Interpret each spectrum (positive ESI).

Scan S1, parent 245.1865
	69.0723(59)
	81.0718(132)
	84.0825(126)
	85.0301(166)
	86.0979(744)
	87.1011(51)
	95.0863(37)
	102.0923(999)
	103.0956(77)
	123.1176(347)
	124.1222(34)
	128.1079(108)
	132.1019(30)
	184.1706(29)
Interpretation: Likely formula C12H24N2O3 ([M+H]+, ion C12H25N2O3+). Estimated probability 0.97. tR 2.0 min.
Peak assignments: 128.1079: C7H14NO+ (loss of C5H11NO2); 123.1176: C9H15+ (loss of C3H10N2O3); 102.0923: C5H12NO+ (loss of C7H13NO2); 86.0979: C5H12N+ (loss of C7H13NO3); 85.0301: C4H5O2+ (loss of C8H20N2O); 84.0825: C5H10N+ (loss of C7H15NO3); 81.0718: C6H9+ (loss of C6H16N2O3)

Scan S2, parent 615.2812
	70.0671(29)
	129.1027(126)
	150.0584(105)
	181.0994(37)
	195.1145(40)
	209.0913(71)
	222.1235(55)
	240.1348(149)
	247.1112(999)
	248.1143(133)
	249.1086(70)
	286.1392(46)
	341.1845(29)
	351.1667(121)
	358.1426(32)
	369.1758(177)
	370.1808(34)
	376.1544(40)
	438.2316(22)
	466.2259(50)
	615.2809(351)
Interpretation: Likely formula C26H42N6O9S ([M+H]+, ion C26H43N6O9S+). Estimated probability 0.98. tR 2.0 min.
Ranked candidates for C26H42N6O9S [M+H]+: CSCCC(NC(=O)C1CCCN1C(=O)C(CCC(=O)O)NC(=O)C(CCCCN)NC(=O)C1CCC(=O)N1)C(=O)O (in silico): 0.22; other: 0.78
Peak assignments: 615.2809: C26H43N6O9S+ (precursor); 240.1348: C11H18N3O3+; 222.1235: C11H16N3O2+; 150.0584: C5H12NO2S+

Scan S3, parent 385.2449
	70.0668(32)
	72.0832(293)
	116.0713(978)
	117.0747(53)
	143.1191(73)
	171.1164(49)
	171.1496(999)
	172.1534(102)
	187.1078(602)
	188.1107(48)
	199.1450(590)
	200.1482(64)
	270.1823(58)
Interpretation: Likely formula C18H32N4O5 ([M+H]+, ion C18H33N4O5+). Likely class: Polypeptides. Estimated probability 0.99. tR 2.1 min.
Ranked candidates for C18H32N4O5 [M+H]+: CC(NC(=O)C(NC(=O)C(N)C(C)C)C(C)C)C(=O)N1CCCC1C(=O)O (in silico): 0.22; other: 0.78
Peak assignments: 270.1823: C13H24N3O3+ (loss of C5H9NO2); 199.1450: C10H19N2O2+ (loss of C8H14N2O3); 187.1078: C8H15N2O3+ (loss of C10H18N2O2); 171.1496: C9H19N2O+; 171.1164: C13H15+; 143.1191: C7H15N2O+; 116.0713: C5H10NO2+

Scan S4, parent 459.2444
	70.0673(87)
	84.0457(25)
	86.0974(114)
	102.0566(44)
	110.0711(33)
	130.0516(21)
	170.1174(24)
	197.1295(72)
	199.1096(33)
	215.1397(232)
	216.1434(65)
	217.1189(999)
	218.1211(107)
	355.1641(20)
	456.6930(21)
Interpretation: Ion formula C20H35N4O8+; adduct and structure open. Likely class: Polypeptides. Estimated probability 0.93. tR 2.1 min.
Peak assignments: 217.1189: C9H17N2O4+; 215.1397: C10H19N2O3+; 197.1295: C10H17N2O2+; 102.0566: C4H8NO2+; 86.0974: C5H12N+

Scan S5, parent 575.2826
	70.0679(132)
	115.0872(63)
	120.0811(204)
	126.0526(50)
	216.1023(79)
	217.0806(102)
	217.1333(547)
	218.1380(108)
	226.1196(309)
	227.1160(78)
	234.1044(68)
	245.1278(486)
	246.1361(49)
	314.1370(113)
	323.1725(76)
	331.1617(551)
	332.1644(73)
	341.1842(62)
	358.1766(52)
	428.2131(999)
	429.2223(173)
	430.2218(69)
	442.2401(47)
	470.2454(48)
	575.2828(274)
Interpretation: Likely formula C27H38N6O8 ([M+H]+, ion C27H39N6O8+). Likely class: Polypeptides. Estimated probability 0.98. tR 2.1 min.
Ranked candidates for C27H38N6O8 [M+H]+: NC(=O)CCC(NC(=O)C1CCCN1C(=O)C1CCCN1C(=O)C(N)Cc1ccccc1)C(=O)NC(CO)C(=O)O: 0.59; other: 0.41
Peak assignments: 575.2828: C27H39N6O8+ (precursor); 470.2454: C24H32N5O5+ (loss of C3H7NO3); 234.1044: C15H12N3+; 226.1196: C10H16N3O3+; 217.1333: C13H17N2O+; 216.1023: C13H14NO2+; 120.0811: C8H10N+; 115.0872: C5H11N2O+

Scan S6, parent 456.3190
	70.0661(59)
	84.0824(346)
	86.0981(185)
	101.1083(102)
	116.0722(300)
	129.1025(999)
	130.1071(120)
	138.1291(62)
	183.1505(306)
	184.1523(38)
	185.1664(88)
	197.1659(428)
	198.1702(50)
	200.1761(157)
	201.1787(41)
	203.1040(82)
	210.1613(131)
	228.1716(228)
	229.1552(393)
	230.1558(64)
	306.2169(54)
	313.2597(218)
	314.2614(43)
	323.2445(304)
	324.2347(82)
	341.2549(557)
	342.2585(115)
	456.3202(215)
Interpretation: Likely formula C22H41N5O5 ([M+H]+, ion C22H42N5O5+). Estimated probability 0.98. tR 2.2 min.
Ranked candidates for C22H41N5O5 [M+H]+: CC(C)CC(NC(=O)C(NC(=O)C(N)CCCCN)C(C)C)C(=O)N1CCCC1C(=O)O (in silico): 0.09; CCC(C)C(NC(=O)C(NC(=O)C(N)CCCCN)C(C)C)C(=O)N1CCCC1C(=O)O (in silico): 0.03; other: 0.88
Peak assignments: 456.3202: C22H42N5O5+ (precursor); 341.2549: C17H33N4O3+ (loss of C5H9NO2); 323.2445: C17H31N4O2+ (loss of C5H11NO3); 313.2597: C16H33N4O2+ (loss of C6H9NO3); 229.1552: C11H21N2O3+; 228.1716: C11H22N3O2+; 210.1613: C11H20N3O+; 203.1040: C8H15N2O4+; 200.1761: C10H22N3O+; 197.1659: C11H21N2O+; 185.1664: C10H21N2O+; 183.1505: C10H19N2O+; 138.1291: C9H16N+; 116.0722: C5H10NO2+; 101.1083: C5H13N2+; 86.0981: C5H12N+; 84.0824: C5H10N+; 70.0661: C4H8N+

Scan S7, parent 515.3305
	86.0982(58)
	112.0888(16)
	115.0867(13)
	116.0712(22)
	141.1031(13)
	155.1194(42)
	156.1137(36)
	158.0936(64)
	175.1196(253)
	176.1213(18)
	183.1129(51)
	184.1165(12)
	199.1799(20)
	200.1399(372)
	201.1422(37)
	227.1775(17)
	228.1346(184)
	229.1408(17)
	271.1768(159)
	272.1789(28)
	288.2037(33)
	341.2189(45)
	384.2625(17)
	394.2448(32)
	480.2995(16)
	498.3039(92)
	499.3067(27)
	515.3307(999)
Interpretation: Likely formula C22H42N8O6 ([M+H]+, ion C22H43N8O6+). Likely class: Polypeptides. Estimated probability 0.98. tR 2.2 min.
Peak assignments: 515.3307: C22H43N8O6+ (precursor); 498.3039: C22H40N7O6+ (loss of NH3); 480.2995: C22H38N7O5+ (loss of H2O + NH3); 384.2625: C18H34N5O4+ (loss of C4H9N3O2); 288.2037: C12H26N5O3+; 271.1768: C12H23N4O3+; 228.1346: C10H18N3O3+; 200.1399: C9H18N3O2+; 199.1799: C11H23N2O+; 183.1129: C9H15N2O2+; 175.1196: C6H15N4O2+; 158.0936: C6H12N3O2+; 156.1137: C7H14N3O+; 155.1194: C8H15N2O+; 116.0712: C5H10NO2+; 86.0982: C5H12N+

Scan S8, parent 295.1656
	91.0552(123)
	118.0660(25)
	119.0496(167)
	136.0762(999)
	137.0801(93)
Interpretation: [M+H]+ of C15H22N2O4: H-Tyr-Leu-OH, CC(C)CC(NC(=O)C(N)Cc1ccc(O)cc1)C(=O)O, or an isomer much like it. Likely class: Carboxylic acids and derivatives. Estimated probability 0.95. tR 2.3 min.
Ranked candidates for C15H22N2O4 [M+H]+: H-Tyr-Leu-OH, CC(C)CC(NC(=O)C(N)Cc1ccc(O)cc1)C(=O)O: 0.41; H-Tyr-Ile-OH, CCC(C)C(NC(=O)C(N)Cc1ccc(O)cc1)C(=O)O: 0.09; other: 0.50
Peak assignments: 136.0762: C8H10NO+ (loss of C7H13NO3); 119.0496: C8H7O+ (loss of C7H16N2O3); 91.0552: C7H7+

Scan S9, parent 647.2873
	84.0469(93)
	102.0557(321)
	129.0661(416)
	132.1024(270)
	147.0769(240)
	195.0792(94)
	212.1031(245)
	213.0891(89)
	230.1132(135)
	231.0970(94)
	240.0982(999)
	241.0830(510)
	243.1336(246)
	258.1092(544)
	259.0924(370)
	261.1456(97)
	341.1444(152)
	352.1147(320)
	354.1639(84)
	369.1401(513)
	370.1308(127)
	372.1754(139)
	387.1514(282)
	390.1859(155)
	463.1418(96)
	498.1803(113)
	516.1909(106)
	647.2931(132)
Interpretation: Likely formula C26H42N6O13 ([M+H]+, ion C26H43N6O13+). Estimated probability 0.99. tR 2.4 min.
Ranked candidates for C26H42N6O13 [M+H]+: CC(C)CC(NC(=O)C(CCC(=O)O)NC(=O)C(CCC(=O)O)NC(=O)C(CCC(N)=O)NC(=O)C(N)CCC(=O)O)C(=O)O (in silico): 0.11; CCC(C)C(NC(=O)C(CCC(=O)O)NC(=O)C(CCC(=O)O)NC(=O)C(CCC(N)=O)NC(=O)C(N)CCC(=O)O)C(=O)O (in silico): 0.08; other: 0.81
Peak assignments: 647.2931: C26H43N6O13+ (precursor); 516.1909: C20H30N5O11+ (loss of C6H13NO2); 498.1803: C20H28N5O10+ (loss of C6H15NO3); 258.1092: C10H16N3O5+; 240.0982: C10H14N3O4+; 230.1132: C9H16N3O4+; 212.1031: C9H14N3O3+; 147.0769: C5H11N2O3+; 132.1024: C6H14NO2+; 129.0661: C5H9N2O2+; 102.0557: C4H8NO2+

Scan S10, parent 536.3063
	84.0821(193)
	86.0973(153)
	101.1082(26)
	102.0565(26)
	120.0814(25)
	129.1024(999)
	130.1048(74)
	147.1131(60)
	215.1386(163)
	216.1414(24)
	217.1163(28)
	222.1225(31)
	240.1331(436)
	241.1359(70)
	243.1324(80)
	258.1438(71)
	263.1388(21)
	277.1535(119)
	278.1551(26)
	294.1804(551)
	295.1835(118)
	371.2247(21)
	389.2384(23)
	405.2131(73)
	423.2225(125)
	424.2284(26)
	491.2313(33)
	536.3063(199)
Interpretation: Likely formula C26H41N5O7 ([M+H]+, ion C26H42N5O7+). Estimated probability 0.97. tR 2.6 min.
Peak assignments: 536.3063: C26H42N5O7+ (precursor); 423.2225: C20H31N4O6+ (loss of C6H11NO); 405.2131: C20H29N4O5+ (loss of C6H13NO2); 215.1386: C10H19N2O3+; 147.1131: C6H15N2O2+; 86.0973: C5H12N+; 84.0821: C5H10N+

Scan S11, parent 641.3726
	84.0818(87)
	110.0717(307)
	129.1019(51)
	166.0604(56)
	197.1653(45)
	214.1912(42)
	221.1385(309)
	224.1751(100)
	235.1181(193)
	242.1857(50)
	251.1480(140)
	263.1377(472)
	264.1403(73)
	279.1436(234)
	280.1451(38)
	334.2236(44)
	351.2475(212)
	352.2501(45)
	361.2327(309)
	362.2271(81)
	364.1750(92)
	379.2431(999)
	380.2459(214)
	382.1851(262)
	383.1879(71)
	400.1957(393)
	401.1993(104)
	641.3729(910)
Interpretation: Likely formula C32H48N8O6 ([M+H]+, ion C32H49N8O6+). Likely class: Polypeptides. Estimated probability 0.90. tR 2.7 min.
Ranked candidates for C32H48N8O6 [M+H]+: CCC(C)C(NC(=O)C(N)CCCCN)C(=O)NC(Cc1cnc[nH]1)C(=O)N1CCCC1C(=O)NC(Cc1ccccc1)C(=O)O: 0.21; other: 0.79
Peak assignments: 641.3729: C32H49N8O6+ (precursor); 242.1857: C12H24N3O2+; 224.1751: C12H22N3O+; 214.1912: C11H24N3O+; 197.1653: C11H21N2O+; 110.0717: C5H8N3+; 84.0818: C5H10N+

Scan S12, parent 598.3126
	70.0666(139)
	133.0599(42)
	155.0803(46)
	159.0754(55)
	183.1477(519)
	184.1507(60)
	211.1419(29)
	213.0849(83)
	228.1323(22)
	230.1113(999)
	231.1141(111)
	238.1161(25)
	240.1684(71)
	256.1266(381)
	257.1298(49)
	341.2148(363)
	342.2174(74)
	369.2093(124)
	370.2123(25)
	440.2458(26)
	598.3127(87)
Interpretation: Likely formula C26H43N7O9 ([M+H]+, ion C26H44N7O9+). Likely class: Polypeptides. Estimated probability 0.97. tR 2.8 min.
Ranked candidates for C26H43N7O9 [M+H]+: CCC(C)C(NC(=O)C1CCCN1C(=O)CNC(=O)C(N)C(C)O)C(=O)N1CCCC1C(=O)NC(CC(N)=O)C(=O)O (in silico): 0.15; other: 0.85
Peak assignments: 256.1266: C6H18N5O6+; 240.1684: C7H22N5O4+; 213.0849: C4H13N4O6+; 70.0666: C4H8N+

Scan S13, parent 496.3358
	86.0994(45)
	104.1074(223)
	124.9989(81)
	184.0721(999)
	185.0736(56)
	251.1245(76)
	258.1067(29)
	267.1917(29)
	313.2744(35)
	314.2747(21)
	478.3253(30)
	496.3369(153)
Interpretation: Ion formula C24H51NO7P+; adduct and structure open. Likely class: Glycerophospholipids. Estimated probability 0.99. tR 6.6 min.
Peak assignments: 496.3369: C24H51NO7P+ (precursor); 184.0721: C5H15NO4P+; 124.9989: C2H6O4P+; 104.1074: C5H14NO+

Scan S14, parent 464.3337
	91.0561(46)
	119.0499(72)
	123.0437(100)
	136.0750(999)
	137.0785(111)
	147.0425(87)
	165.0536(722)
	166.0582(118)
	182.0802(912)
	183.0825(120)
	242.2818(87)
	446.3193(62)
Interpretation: Likely formula C27H45NO5 ([M+H]+, ion C27H46NO5+). Likely class: Carboxylic acids and derivatives. Estimated probability 0.99. tR 6.7 min.
Peak assignments: 182.0802: C9H12NO3+; 165.0536: C9H9O3+; 136.0750: C8H10NO+; 123.0437: C7H7O2+; 119.0499: C8H7O+; 91.0561: C7H7+

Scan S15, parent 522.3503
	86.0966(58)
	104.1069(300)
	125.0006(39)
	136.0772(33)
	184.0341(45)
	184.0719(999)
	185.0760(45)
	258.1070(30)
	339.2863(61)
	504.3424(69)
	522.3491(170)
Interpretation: Ion formula C26H53NO7P+; adduct and structure open. Likely class: Glycerophospholipids. Estimated probability 1.00. tR 6.8 min.
Peak assignments: 504.3424: C26H51NO6P+ (loss of H2O); 184.0719: C5H15NO4P+; 104.1069: C5H14NO+; 86.0966: C5H12N+

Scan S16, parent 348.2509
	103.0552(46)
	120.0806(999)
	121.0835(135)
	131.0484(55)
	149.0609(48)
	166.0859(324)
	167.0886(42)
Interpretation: Ion formula C21H34NO3+; adduct and structure open. Likely class: Carboxylic acids and derivatives. Estimated probability 1.00. tR 7.1 min.
Peak assignments: 166.0859: C9H12NO2+ (loss of C12H22O); 149.0609: C9H9O2+ (loss of C12H25NO); 131.0484: C9H7O+; 120.0806: C8H10N+; 103.0552: C8H7+

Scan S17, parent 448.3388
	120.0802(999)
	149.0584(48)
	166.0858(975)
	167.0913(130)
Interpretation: Ion formula C27H46NO4+; adduct and structure open. Likely class: Carboxylic acids and derivatives. Estimated probability 1.00. tR 7.4 min.
Peak assignments: 166.0858: C9H12NO2+; 149.0584: C9H9O2+; 120.0802: C8H10N+

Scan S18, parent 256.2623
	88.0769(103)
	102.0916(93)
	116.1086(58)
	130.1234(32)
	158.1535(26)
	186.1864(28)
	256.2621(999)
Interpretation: Likely formula C16H33NO ([M+H]+, ion C16H34NO+). Likely class: Fatty Acyls. Estimated probability 0.98. tR 7.9 min.
Ranked candidates for C16H33NO [M+H]+: Palmitamide, CCCCCCCCCCCCCCCC(N)=O: 0.10; N-ethyltetradecanamide, CCCCCCCCCCCCCC(=O)NCC: 0.05; N-methylpentadecanamide, CCCCCCCCCCCCCCC(=O)NC: 0.05; other: 0.80
Peak assignments: 256.2621: C16H34NO+ (precursor); 186.1864: C11H24NO+ (loss of C5H10); 158.1535: C9H20NO+ (loss of C7H14); 130.1234: C7H16NO+ (loss of C9H18); 116.1086: C6H14NO+ (loss of C10H20); 102.0916: C5H12NO+ (loss of C11H22); 88.0769: C4H10NO+ (loss of C12H24)

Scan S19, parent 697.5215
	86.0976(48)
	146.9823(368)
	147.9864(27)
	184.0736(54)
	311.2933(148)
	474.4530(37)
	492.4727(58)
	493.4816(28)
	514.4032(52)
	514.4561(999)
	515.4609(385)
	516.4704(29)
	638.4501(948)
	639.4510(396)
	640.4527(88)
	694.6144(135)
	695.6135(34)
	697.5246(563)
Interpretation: Likely formula C37H75N2O6P ([M+Na]+, ion C37H75N2NaO6P+). Likely class: Sphingolipids. Estimated probability 0.97. tR 9.3 min.
Peak assignments: 697.5246: C37H75N2NaO6P+ (precursor); 638.4501: C34H66NNaO6P+ (loss of C3H9N); 311.2933: C20H39O2+; 86.0976: C5H12N+

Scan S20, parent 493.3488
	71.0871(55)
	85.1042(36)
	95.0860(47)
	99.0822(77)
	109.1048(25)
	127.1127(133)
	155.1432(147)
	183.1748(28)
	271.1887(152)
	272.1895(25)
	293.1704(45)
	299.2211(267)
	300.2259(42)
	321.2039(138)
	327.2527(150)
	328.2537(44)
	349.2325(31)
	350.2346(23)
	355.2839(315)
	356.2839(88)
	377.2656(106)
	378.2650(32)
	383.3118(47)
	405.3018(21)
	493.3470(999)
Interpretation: Likely formula C27H50O6 ([M+Na]+, ion C27H50NaO6+). Likely class: Glycerolipids. Estimated probability 0.98. tR 9.9 min.
Peak assignments: 493.3470: C27H50NaO6+ (precursor); 383.3118: C21H44NaO4+ (loss of C6H6O2); 377.2656: C21H38NaO4+ (loss of C6H12O2); 349.2325: C19H34NaO4+ (loss of C8H16O2); 321.2039: C17H30NaO4+ (loss of C10H20O2); 293.1704: C15H26NaO4+; 183.1748: C12H23O+; 155.1432: C10H19O+; 127.1127: C8H15O+; 99.0822: C6H11O+; 95.0860: C7H11+; 71.0871: C5H11+

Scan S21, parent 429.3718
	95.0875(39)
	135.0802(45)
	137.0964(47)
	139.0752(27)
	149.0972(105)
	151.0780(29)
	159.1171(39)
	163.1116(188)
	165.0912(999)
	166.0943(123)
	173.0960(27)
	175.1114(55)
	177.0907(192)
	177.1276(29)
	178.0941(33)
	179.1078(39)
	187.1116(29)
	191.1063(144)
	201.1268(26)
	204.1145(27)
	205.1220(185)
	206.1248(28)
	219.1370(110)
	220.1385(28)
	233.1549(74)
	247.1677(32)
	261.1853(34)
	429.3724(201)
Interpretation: Ion formula C29H49O2+; adduct and structure open. Likely class: Prenol lipids. Estimated probability 0.99. tR 10.3 min.
Ranked candidates: Cc1c(C)c2c(c(C)c1O)C=CC(C)(CCCC(C)CCCC(C)CCCC(C)C)O2 as [M+H]+: 0.12; Tocopherylquinone, CC1=C(C)C(=O)C(CCC(C)(O)CCCC(C)CCCC(C)CCCC(C)C)=C(C)C1=O as [M+H-H2O]+: 0.09; Cc1c(C)c2c(c(C)c1O)CCC(C)(CCCC(C)CCCC(C)CCCC(C)(C)O)O2 as [M+H-H2O]+: 0.04; 13-hydroxy-alpha-tocopherol, Cc1c(C)c2c(c(C)c1O)CCC(C)(CCCC(C)CCCC(C)CCCC(C)CO)O2 as [M+H-H2O]+: 0.03; other: 0.72
Peak assignments: 429.3724: C29H49O2+ (precursor); 233.1549: C15H21O2+ (loss of C14H28); 219.1370: C14H19O2+; 205.1220: C13H17O2+; 191.1063: C12H15O2+; 177.0907: C11H13O2+; 175.1114: C12H15O+; 165.0912: C10H13O2+; 163.1116: C11H15O+; 149.0972: C10H13O+; 137.0964: C9H13O+; 135.0802: C9H11O+

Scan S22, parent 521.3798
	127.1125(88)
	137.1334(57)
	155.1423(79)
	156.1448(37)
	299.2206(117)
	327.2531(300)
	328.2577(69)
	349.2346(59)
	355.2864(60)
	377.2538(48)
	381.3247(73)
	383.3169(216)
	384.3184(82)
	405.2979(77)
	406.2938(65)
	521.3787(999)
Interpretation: Likely formula C29H54O6 ([M+Na]+, ion C29H54NaO6+). Likely class: Glycerolipids. Estimated probability 0.94. tR 10.4 min.
Peak assignments: 521.3787: C29H54NaO6+ (precursor); 405.2979: C23H42NaO4+ (loss of C6H12O2); 349.2346: C19H34NaO4+ (loss of C10H20O2); 155.1423: C10H19O+; 137.1334: C10H17+; 127.1125: C8H15O+

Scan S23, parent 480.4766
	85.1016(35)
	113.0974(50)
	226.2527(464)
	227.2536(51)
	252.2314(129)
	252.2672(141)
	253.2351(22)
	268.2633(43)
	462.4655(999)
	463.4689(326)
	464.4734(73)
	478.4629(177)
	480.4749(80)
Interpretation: Ion formula C31H62NO2+; adduct and structure open. Estimated probability 0.99. tR 10.5 min.
Ranked candidates for C31H61NO2 [M+H]+: CCCCCC=CCCCCCCCCNC(=O)CC(O)CCCCCCCCCCCCC (in silico): 0.07; CCCCCCCCCCCCCC=CC(O)CNC(=O)CCCCCCCCCCCCC (in silico): 0.03; other: 0.90
Peak assignments: 480.4749: C31H62NO2+ (precursor); 462.4655: C31H60NO+ (loss of H2O); 268.2633: C17H34NO+; 252.2672: C17H34N+; 252.2314: C16H30NO+; 226.2527: C15H32N+; 113.0974: C7H13O+

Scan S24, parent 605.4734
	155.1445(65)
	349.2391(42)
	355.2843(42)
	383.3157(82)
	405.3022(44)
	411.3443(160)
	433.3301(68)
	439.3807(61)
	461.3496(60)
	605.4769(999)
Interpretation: Best ion formula, uncertain: C35H66NaO6+. tR 12.0 min.
Peak assignments: 605.4769: C35H66NaO6+ (precursor); 433.3301: C25H46NaO4+ (loss of C10H20O2); 405.3022: C23H42NaO4+; 349.2391: C19H34NaO4+; 155.1445: C10H19O+

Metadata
Source given for the study: food metagenome
Acquired on: maXis
Preparation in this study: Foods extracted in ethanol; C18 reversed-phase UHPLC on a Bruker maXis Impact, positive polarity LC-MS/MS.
This injection: method: C18 RP-UHPLC, positive mode, maXis Impact; material: food; extract: ethanol; dose: 1x dilution
Project: FOOD Project - Plate 1
